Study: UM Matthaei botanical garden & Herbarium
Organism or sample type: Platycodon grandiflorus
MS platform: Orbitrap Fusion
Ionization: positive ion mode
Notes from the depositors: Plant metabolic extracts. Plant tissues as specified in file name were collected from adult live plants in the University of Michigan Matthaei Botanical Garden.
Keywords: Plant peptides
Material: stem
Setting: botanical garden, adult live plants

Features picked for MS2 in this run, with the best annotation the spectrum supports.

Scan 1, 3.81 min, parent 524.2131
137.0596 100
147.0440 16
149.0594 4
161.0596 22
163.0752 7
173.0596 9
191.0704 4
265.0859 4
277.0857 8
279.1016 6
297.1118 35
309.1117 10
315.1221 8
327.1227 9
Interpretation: Likely formula C25H30O11 ([M+NH4]+, ion C25H34NO11+).
Assigned peaks: 327.1227 C19H19O5+ | 315.1221 C18H19O5+ | 297.1118 C18H17O4+ | 279.1016 C18H15O3+ | 277.0857 C18H13O3+ | 173.0596 C11H9O2+ | 163.0752 C10H11O2+ | 161.0596 C10H9O2+ | 147.0440 C9H7O2+ | 137.0596 C8H9O2+
Ranked candidates for C25H30O11 [M+NH4]+: COc1cc(C2Oc3c(OC4OC(CO)C(O)C(O)C4O)cc(C=CCO)cc3C2CO)ccc1O, p=6% | COc1cc(C2Oc3cc(C=CCO)ccc3OC2CO)ccc1OC1OC(CO)C(O)C(O)C1O (in silico), p=4% | not listed, p=90%

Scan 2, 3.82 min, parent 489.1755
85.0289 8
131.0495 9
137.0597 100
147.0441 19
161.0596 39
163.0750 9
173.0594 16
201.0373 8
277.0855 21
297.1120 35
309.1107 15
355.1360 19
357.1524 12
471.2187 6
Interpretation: Composition C25H29O10+; not identified further.
Assigned peaks: 357.1524 C17H25O8+ | 309.1107 C19H17O4+ | 297.1120 C18H17O4+ | 277.0855 C18H13O3+ | 173.0594 C11H9O2+ | 163.0750 C10H11O2+ | 161.0596 C10H9O2+ | 147.0441 C9H7O2+ | 137.0597 C8H9O2+ | 131.0495 C9H7O+ | 85.0289 C4H5O2+

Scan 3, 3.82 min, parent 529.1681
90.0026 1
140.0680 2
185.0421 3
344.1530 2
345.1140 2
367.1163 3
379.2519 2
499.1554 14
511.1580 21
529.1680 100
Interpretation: Likely formula C25H30O11 ([M+Na]+, ion C25H30NaO11+).
Assigned peaks: 529.1680 C25H30NaO11+ precursor | 511.1580 C25H28NaO10+ (H2O lost) | 499.1554 C24H28NaO10+ (CH2O lost) | 345.1140 C13H22NaO9+ | 185.0421 C6H10NaO5+

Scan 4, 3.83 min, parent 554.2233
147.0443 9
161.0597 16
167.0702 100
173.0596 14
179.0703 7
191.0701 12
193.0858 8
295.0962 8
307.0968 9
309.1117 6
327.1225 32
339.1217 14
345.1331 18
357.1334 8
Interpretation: Likely formula C26H32O12 ([M+NH4]+, ion C26H36NO12+).
Assigned peaks: 357.1334 C20H21O6+ | 345.1331 C19H21O6+ | 327.1225 C19H19O5+ | 295.0962 C18H15O4+ | 193.0858 C11H13O3+ | 191.0701 C11H11O3+ | 179.0703 C10H11O3+ | 173.0596 C11H9O2+ | 167.0702 C9H11O3+ | 161.0597 C10H9O2+ | 147.0443 C9H7O2+

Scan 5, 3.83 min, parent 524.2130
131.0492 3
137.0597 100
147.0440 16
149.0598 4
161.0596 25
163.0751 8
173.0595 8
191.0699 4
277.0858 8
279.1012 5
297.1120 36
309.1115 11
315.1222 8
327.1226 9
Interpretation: Likely formula C25H30O11 ([M+NH4]+, ion C25H34NO11+).
Assigned peaks: 327.1226 C19H19O5+ | 315.1222 C18H19O5+ | 297.1120 C18H17O4+ | 279.1012 C18H15O3+ | 277.0858 C18H13O3+ | 173.0595 C11H9O2+ | 163.0751 C10H11O2+ | 161.0596 C10H9O2+ | 149.0598 C9H9O2+ | 147.0440 C9H7O2+ | 137.0597 C8H9O2+
Ranked candidates for C25H30O11 [M+NH4]+: COc1cc(C2Oc3c(OC4OC(CO)C(O)C(O)C4O)cc(C=CCO)cc3C2CO)ccc1O, p=6% | COc1cc(C2Oc3cc(C=CCO)ccc3OC2CO)ccc1OC1OC(CO)C(O)C(O)C1O (in silico), p=4% | not listed, p=90%

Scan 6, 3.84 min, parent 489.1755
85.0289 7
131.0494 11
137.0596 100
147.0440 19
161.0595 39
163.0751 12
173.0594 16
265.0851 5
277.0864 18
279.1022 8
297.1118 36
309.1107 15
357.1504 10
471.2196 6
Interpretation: Composition C25H29O10+; not identified further.
Assigned peaks: 309.1107 C19H17O4+ | 297.1118 C18H17O4+ | 279.1022 C18H15O3+ | 277.0864 C18H13O3+ | 265.0851 C17H13O3+ | 173.0594 C11H9O2+ | 163.0751 C10H11O2+ | 161.0595 C10H9O2+ | 147.0440 C9H7O2+ | 137.0596 C8H9O2+ | 131.0494 C9H7O+ | 85.0289 C4H5O2+

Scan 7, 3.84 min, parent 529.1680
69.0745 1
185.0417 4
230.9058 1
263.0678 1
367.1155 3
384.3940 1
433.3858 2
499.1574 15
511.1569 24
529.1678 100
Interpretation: Likely formula C25H30O11 ([M+Na]+, ion C25H30NaO11+).
Assigned peaks: 529.1678 C25H30NaO11+ precursor | 511.1569 C25H28NaO10+ (H2O lost) | 499.1574 C24H28NaO10+ (CH2O lost) | 367.1155 C19H20NaO6+ | 263.0678 C15H12NaO3+ | 185.0417 C6H10NaO5+

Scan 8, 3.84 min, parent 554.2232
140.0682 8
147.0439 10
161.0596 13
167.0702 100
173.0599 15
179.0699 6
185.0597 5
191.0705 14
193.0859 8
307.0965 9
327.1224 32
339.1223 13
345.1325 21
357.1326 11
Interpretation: Likely formula C26H32O12 ([M+NH4]+, ion C26H36NO12+).
Assigned peaks: 357.1326 C20H21O6+ | 345.1325 C19H21O6+ | 327.1224 C19H19O5+ | 193.0859 C11H13O3+ | 191.0705 C11H11O3+ | 185.0597 C12H9O2+ | 179.0699 C10H11O3+ | 173.0599 C11H9O2+ | 167.0702 C9H11O3+ | 161.0596 C10H9O2+ | 147.0439 C9H7O2+

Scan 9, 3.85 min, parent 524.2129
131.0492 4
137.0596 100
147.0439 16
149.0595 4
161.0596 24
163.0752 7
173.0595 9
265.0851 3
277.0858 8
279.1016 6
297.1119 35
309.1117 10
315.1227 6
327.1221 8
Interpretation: Likely formula C25H30O11 ([M+NH4]+, ion C25H34NO11+).
Assigned peaks: 327.1221 C19H19O5+ | 315.1227 C18H19O5+ | 297.1119 C18H17O4+ | 279.1016 C18H15O3+ | 277.0858 C18H13O3+ | 173.0595 C11H9O2+ | 163.0752 C10H11O2+ | 161.0596 C10H9O2+ | 149.0595 C9H9O2+ | 147.0439 C9H7O2+ | 137.0596 C8H9O2+
Ranked candidates for C25H30O11 [M+NH4]+: COc1cc(C2Oc3c(OC4OC(CO)C(O)C(O)C4O)cc(C=CCO)cc3C2CO)ccc1O, p=6% | COc1cc(C2Oc3cc(C=CCO)ccc3OC2CO)ccc1OC1OC(CO)C(O)C(O)C1O (in silico), p=4% | not listed, p=90%

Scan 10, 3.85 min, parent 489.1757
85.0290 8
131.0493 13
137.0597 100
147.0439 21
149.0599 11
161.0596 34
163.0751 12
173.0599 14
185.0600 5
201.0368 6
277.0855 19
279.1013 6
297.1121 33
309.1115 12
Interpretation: Composition C25H29O10+; not identified further.
Assigned peaks: 309.1115 C19H17O4+ | 297.1121 C18H17O4+ | 279.1013 C18H15O3+ | 277.0855 C18H13O3+ | 185.0600 C12H9O2+ | 173.0599 C11H9O2+ | 163.0751 C10H11O2+ | 161.0596 C10H9O2+ | 149.0599 C9H9O2+ | 147.0439 C9H7O2+ | 137.0597 C8H9O2+ | 131.0493 C9H7O+ | 85.0290 C4H5O2+

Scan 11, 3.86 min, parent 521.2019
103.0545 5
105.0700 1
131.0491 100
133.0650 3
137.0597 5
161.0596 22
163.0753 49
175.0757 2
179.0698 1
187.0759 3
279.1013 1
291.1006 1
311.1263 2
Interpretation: Composition C26H33O11+; not identified further.
Assigned peaks: 163.0753 C10H11O2+ | 161.0596 C10H9O2+ | 137.0597 C8H9O2+ | 131.0491 C9H7O+ | 103.0545 C8H7+

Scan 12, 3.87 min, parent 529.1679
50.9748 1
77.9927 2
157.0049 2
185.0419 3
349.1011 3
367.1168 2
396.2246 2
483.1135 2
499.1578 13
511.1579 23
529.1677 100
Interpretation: Likely formula C25H30O11 ([M+Na]+, ion C25H30NaO11+).
Assigned peaks: 529.1677 C25H30NaO11+ precursor | 511.1579 C25H28NaO10+ (H2O lost) | 499.1578 C24H28NaO10+ (CH2O lost) | 185.0419 C6H10NaO5+

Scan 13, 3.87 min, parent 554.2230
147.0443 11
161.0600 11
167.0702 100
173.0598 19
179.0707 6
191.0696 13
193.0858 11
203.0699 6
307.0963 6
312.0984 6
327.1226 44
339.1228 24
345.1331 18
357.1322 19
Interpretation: Likely formula C26H32O12 ([M+NH4]+, ion C26H36NO12+).
Assigned peaks: 357.1322 C20H21O6+ | 345.1331 C19H21O6+ | 327.1226 C19H19O5+ | 203.0699 C12H11O3+ | 193.0858 C11H13O3+ | 191.0696 C11H11O3+ | 179.0707 C10H11O3+ | 173.0598 C11H9O2+ | 167.0702 C9H11O3+ | 161.0600 C10H9O2+ | 147.0443 C9H7O2+

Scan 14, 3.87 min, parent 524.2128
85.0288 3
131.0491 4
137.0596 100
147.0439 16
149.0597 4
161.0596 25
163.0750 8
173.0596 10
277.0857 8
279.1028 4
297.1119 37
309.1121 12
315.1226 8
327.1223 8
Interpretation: Likely formula C25H30O11 ([M+NH4]+, ion C25H34NO11+).
Assigned peaks: 327.1223 C19H19O5+ | 315.1226 C18H19O5+ | 297.1119 C18H17O4+ | 277.0857 C18H13O3+ | 173.0596 C11H9O2+ | 163.0750 C10H11O2+ | 161.0596 C10H9O2+ | 147.0439 C9H7O2+ | 137.0596 C8H9O2+ | 131.0491 C9H7O+
Ranked candidates for C25H30O11 [M+NH4]+: COc1cc(C2Oc3c(OC4OC(CO)C(O)C(O)C4O)cc(C=CCO)cc3C2CO)ccc1O, p=6% | COc1cc(C2Oc3cc(C=CCO)ccc3OC2CO)ccc1OC1OC(CO)C(O)C(O)C1O (in silico), p=4% | not listed, p=90%

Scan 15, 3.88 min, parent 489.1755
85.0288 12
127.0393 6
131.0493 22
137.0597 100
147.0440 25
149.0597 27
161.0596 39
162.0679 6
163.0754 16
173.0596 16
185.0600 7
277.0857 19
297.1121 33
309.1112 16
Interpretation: Composition C25H29O10+; not identified further.
Assigned peaks: 309.1112 C19H17O4+ | 297.1121 C18H17O4+ | 277.0857 C18H13O3+ | 185.0600 C12H9O2+ | 173.0596 C11H9O2+ | 163.0754 C10H11O2+ | 161.0596 C10H9O2+ | 149.0597 C9H9O2+ | 147.0440 C9H7O2+ | 137.0597 C8H9O2+ | 131.0493 C9H7O+ | 127.0393 C6H7O3+ | 85.0288 C4H5O2+

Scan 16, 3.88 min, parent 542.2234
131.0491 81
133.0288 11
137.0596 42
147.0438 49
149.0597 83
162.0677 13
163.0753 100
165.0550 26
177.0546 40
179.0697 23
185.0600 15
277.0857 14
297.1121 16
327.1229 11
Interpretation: Likely formula C25H32O12 ([M+NH4]+, ion C25H36NO12+).
Assigned peaks: 297.1121 C18H17O4+ | 277.0857 C18H13O3+ | 185.0600 C12H9O2+ | 179.0697 C10H11O3+ | 177.0546 C10H9O3+ | 165.0550 C9H9O3+ | 163.0753 C10H11O2+ | 162.0677 C10H10O2+• | 149.0597 C9H9O2+ | 147.0438 C9H7O2+ | 137.0596 C8H9O2+ | 133.0288 C8H5O2+ | 131.0491 C9H7O+
Ranked candidates for C25H32O12 [M+NH4]+: COc1cc(C(OC2OC(CO)C(O)C(O)C2O)C(CO)Oc2ccc(C=CCO)cc2O)ccc1O, p=12% | not listed, p=88%

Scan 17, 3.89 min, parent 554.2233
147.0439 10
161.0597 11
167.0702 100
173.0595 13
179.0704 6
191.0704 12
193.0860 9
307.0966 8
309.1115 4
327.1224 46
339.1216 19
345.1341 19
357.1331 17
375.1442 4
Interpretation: Likely formula C26H32O12 ([M+NH4]+, ion C26H36NO12+).
Assigned peaks: 357.1331 C20H21O6+ | 345.1341 C19H21O6+ | 327.1224 C19H19O5+ | 193.0860 C11H13O3+ | 191.0704 C11H11O3+ | 179.0704 C10H11O3+ | 173.0595 C11H9O2+ | 167.0702 C9H11O3+ | 161.0597 C10H9O2+ | 147.0439 C9H7O2+

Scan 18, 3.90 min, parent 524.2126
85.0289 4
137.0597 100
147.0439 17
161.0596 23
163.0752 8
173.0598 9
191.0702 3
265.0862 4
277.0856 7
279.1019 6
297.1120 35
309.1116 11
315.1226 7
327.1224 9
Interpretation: Likely formula C25H30O11 ([M+NH4]+, ion C25H34NO11+).
Assigned peaks: 327.1224 C19H19O5+ | 315.1226 C18H19O5+ | 297.1120 C18H17O4+ | 279.1019 C18H15O3+ | 277.0856 C18H13O3+ | 173.0598 C11H9O2+ | 163.0752 C10H11O2+ | 161.0596 C10H9O2+ | 147.0439 C9H7O2+ | 137.0597 C8H9O2+
Ranked candidates for C25H30O11 [M+NH4]+: COc1cc(C2Oc3c(OC4OC(CO)C(O)C(O)C4O)cc(C=CCO)cc3C2CO)ccc1O, p=6% | COc1cc(C2Oc3cc(C=CCO)ccc3OC2CO)ccc1OC1OC(CO)C(O)C(O)C1O (in silico), p=4% | not listed, p=90%

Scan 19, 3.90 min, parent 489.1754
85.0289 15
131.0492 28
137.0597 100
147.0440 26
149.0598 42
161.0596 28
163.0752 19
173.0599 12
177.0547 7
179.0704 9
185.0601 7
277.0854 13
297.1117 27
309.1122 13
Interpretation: Composition C25H29O10+; not identified further.
Assigned peaks: 309.1122 C19H17O4+ | 297.1117 C18H17O4+ | 277.0854 C18H13O3+ | 185.0601 C12H9O2+ | 179.0704 C10H11O3+ | 177.0547 C10H9O3+ | 173.0599 C11H9O2+ | 163.0752 C10H11O2+ | 161.0596 C10H9O2+ | 149.0598 C9H9O2+ | 147.0440 C9H7O2+ | 137.0597 C8H9O2+ | 131.0492 C9H7O+ | 85.0289 C4H5O2+

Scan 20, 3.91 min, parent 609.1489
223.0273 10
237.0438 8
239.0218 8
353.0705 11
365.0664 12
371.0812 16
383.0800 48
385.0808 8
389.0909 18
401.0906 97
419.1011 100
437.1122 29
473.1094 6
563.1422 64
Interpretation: No annotation.

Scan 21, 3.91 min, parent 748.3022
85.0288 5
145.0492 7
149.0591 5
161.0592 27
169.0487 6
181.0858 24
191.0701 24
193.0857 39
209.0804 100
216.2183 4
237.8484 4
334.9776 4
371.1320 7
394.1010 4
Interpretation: Likely formula C33H46O18 ([M+NH4]+, ion C33H50NO18+).
Assigned peaks: 371.1320 C17H23O9+ | 209.0804 C11H13O4+ | 193.0857 C11H13O3+ | 191.0701 C11H11O3+ | 181.0858 C10H13O3+ | 169.0487 C8H9O4+ | 161.0592 C10H9O2+ | 149.0591 C9H9O2+ | 145.0492 C6H9O4+ | 85.0288 C4H5O2+

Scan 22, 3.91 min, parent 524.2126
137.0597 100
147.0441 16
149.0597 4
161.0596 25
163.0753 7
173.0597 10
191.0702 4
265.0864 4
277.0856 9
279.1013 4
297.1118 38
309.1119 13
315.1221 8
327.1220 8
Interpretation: Likely formula C25H30O11 ([M+NH4]+, ion C25H34NO11+).
Assigned peaks: 327.1220 C19H19O5+ | 315.1221 C18H19O5+ | 297.1118 C18H17O4+ | 279.1013 C18H15O3+ | 277.0856 C18H13O3+ | 173.0597 C11H9O2+ | 163.0753 C10H11O2+ | 161.0596 C10H9O2+ | 147.0441 C9H7O2+ | 137.0597 C8H9O2+
Ranked candidates for C25H30O11 [M+NH4]+: COc1cc(C2Oc3c(OC4OC(CO)C(O)C(O)C4O)cc(C=CCO)cc3C2CO)ccc1O, p=6% | COc1cc(C2Oc3cc(C=CCO)ccc3OC2CO)ccc1OC1OC(CO)C(O)C(O)C1O (in silico), p=4% | not listed, p=90%

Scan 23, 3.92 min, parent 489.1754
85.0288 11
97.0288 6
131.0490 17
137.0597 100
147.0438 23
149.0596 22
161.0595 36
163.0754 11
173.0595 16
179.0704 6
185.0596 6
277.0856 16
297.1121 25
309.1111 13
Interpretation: Composition C25H29O10+; not identified further.
Assigned peaks: 309.1111 C19H17O4+ | 297.1121 C18H17O4+ | 277.0856 C18H13O3+ | 185.0596 C12H9O2+ | 179.0704 C10H11O3+ | 173.0595 C11H9O2+ | 163.0754 C10H11O2+ | 161.0595 C10H9O2+ | 149.0596 C9H9O2+ | 147.0438 C9H7O2+ | 137.0597 C8H9O2+ | 131.0490 C9H7O+ | 97.0288 C5H5O2+ | 85.0288 C4H5O2+

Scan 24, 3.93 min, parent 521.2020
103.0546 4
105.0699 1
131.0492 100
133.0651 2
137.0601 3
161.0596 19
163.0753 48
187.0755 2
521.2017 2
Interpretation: Composition C26H33O11+; not identified further.
Assigned peaks: 521.2017 C26H33O11+ precursor | 163.0753 C10H11O2+ | 161.0596 C10H9O2+ | 131.0492 C9H7O+ | 103.0546 C8H7+

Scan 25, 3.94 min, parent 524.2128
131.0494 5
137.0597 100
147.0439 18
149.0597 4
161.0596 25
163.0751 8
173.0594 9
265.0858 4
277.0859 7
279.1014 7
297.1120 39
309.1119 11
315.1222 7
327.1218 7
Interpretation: Likely formula C25H30O11 ([M+NH4]+, ion C25H34NO11+).
Assigned peaks: 327.1218 C19H19O5+ | 315.1222 C18H19O5+ | 297.1120 C18H17O4+ | 279.1014 C18H15O3+ | 277.0859 C18H13O3+ | 173.0594 C11H9O2+ | 163.0751 C10H11O2+ | 161.0596 C10H9O2+ | 147.0439 C9H7O2+ | 137.0597 C8H9O2+ | 131.0494 C9H7O+
Ranked candidates for C25H30O11 [M+NH4]+: COc1cc(C2Oc3c(OC4OC(CO)C(O)C(O)C4O)cc(C=CCO)cc3C2CO)ccc1O, p=6% | COc1cc(C2Oc3cc(C=CCO)ccc3OC2CO)ccc1OC1OC(CO)C(O)C(O)C1O (in silico), p=4% | not listed, p=90%

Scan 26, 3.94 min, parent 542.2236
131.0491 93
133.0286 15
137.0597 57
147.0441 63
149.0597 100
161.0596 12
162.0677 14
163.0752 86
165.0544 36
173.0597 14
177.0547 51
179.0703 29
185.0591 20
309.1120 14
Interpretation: Likely formula C25H32O12 ([M+NH4]+, ion C25H36NO12+).
Assigned peaks: 185.0591 C12H9O2+ | 179.0703 C10H11O3+ | 177.0547 C10H9O3+ | 173.0597 C11H9O2+ | 165.0544 C9H9O3+ | 163.0752 C10H11O2+ | 162.0677 C10H10O2+• | 161.0596 C10H9O2+ | 149.0597 C9H9O2+ | 147.0441 C9H7O2+ | 137.0597 C8H9O2+ | 133.0286 C8H5O2+ | 131.0491 C9H7O+
Ranked candidates for C25H32O12 [M+NH4]+: COc1cc(C(OC2OC(CO)C(O)C(O)C2O)C(CO)Oc2ccc(C=CCO)cc2O)ccc1O, p=12% | not listed, p=88%

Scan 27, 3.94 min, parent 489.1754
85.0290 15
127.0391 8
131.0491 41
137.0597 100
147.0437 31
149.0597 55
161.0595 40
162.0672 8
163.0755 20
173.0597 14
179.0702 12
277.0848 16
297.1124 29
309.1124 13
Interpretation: Composition C25H29O10+; not identified further.
Assigned peaks: 309.1124 C19H17O4+ | 297.1124 C18H17O4+ | 277.0848 C18H13O3+ | 179.0702 C10H11O3+ | 173.0597 C11H9O2+ | 163.0755 C10H11O2+ | 161.0595 C10H9O2+ | 149.0597 C9H9O2+ | 147.0437 C9H7O2+ | 137.0597 C8H9O2+ | 131.0491 C9H7O+ | 127.0391 C6H7O3+ | 85.0290 C4H5O2+

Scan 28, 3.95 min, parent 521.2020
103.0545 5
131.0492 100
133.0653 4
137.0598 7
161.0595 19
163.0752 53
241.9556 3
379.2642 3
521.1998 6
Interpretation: Composition C26H33O11+; not identified further.
Assigned peaks: 521.1998 C26H33O11+ precursor | 163.0752 C10H11O2+ | 161.0595 C10H9O2+ | 137.0598 C8H9O2+ | 131.0492 C9H7O+ | 103.0545 C8H7+

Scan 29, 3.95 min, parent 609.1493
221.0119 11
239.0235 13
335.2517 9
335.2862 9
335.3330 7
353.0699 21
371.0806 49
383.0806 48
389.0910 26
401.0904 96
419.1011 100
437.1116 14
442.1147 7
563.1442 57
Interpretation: Not annotated.

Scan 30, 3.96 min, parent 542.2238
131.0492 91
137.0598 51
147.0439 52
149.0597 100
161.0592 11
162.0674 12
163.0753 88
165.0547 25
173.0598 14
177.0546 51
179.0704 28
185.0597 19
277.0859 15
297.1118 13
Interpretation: Likely formula C25H32O12 ([M+NH4]+, ion C25H36NO12+).
Assigned peaks: 297.1118 C18H17O4+ | 277.0859 C18H13O3+ | 185.0597 C12H9O2+ | 179.0704 C10H11O3+ | 177.0546 C10H9O3+ | 173.0598 C11H9O2+ | 165.0547 C9H9O3+ | 163.0753 C10H11O2+ | 162.0674 C10H10O2+• | 161.0592 C10H9O2+ | 149.0597 C9H9O2+ | 147.0439 C9H7O2+ | 137.0598 C8H9O2+ | 131.0492 C9H7O+
Ranked candidates for C25H32O12 [M+NH4]+: COc1cc(C(OC2OC(CO)C(O)C(O)C2O)C(CO)Oc2ccc(C=CCO)cc2O)ccc1O, p=12% | not listed, p=88%

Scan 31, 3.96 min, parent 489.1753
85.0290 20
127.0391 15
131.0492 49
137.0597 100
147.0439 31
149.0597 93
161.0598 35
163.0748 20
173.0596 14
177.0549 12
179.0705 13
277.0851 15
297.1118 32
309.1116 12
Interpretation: Composition C25H29O10+; not identified further.
Assigned peaks: 309.1116 C19H17O4+ | 297.1118 C18H17O4+ | 277.0851 C18H13O3+ | 179.0705 C10H11O3+ | 177.0549 C10H9O3+ | 173.0596 C11H9O2+ | 163.0748 C10H11O2+ | 161.0598 C10H9O2+ | 149.0597 C9H9O2+ | 147.0439 C9H7O2+ | 137.0597 C8H9O2+ | 131.0492 C9H7O+ | 127.0391 C6H7O3+ | 85.0290 C4H5O2+

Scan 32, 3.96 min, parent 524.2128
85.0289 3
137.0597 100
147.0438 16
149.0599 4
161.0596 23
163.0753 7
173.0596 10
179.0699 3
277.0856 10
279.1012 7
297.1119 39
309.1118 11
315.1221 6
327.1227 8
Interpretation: Likely formula C25H30O11 ([M+NH4]+, ion C25H34NO11+).
Assigned peaks: 327.1227 C19H19O5+ | 315.1221 C18H19O5+ | 297.1119 C18H17O4+ | 279.1012 C18H15O3+ | 277.0856 C18H13O3+ | 173.0596 C11H9O2+ | 163.0753 C10H11O2+ | 161.0596 C10H9O2+ | 149.0599 C9H9O2+ | 147.0438 C9H7O2+ | 137.0597 C8H9O2+
Ranked candidates for C25H30O11 [M+NH4]+: COc1cc(C2Oc3c(OC4OC(CO)C(O)C(O)C4O)cc(C=CCO)cc3C2CO)ccc1O, p=6% | COc1cc(C2Oc3cc(C=CCO)ccc3OC2CO)ccc1OC1OC(CO)C(O)C(O)C1O (in silico), p=4% | not listed, p=90%

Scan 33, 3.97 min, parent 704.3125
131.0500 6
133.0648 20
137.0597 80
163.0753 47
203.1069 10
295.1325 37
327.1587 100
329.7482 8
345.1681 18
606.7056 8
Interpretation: Likely formula C32H46O16 ([M+NH4]+, ion C32H50NO16+). Likely class: Lignan glycosides.
Assigned peaks: 345.1681 C20H25O5+ | 327.1587 C20H23O4+ | 295.1325 C19H19O3+ | 203.1069 C13H15O2+ | 163.0753 C10H11O2+ | 137.0597 C8H9O2+ | 133.0648 C9H9O+ | 131.0500 C9H7O+
Ranked candidates for C32H46O16 [M+NH4]+: Secoisolariciresinol diglucoside, COc1cc(CC(COC2OC(CO)C(O)C(O)C2O)C(COC2OC(CO)C(O)C(O)C2O)Cc2ccc(O)c(OC)c2)ccc1O, p=30% | COc1cc(CC(C)(OC2OC(CO)C(O)C(O)C2O)C(C)(Cc2ccc(O)c(OC)c2)OC2OC(CO)C(O)C(O)C2O)ccc1O, p=5% | not listed, p=65%
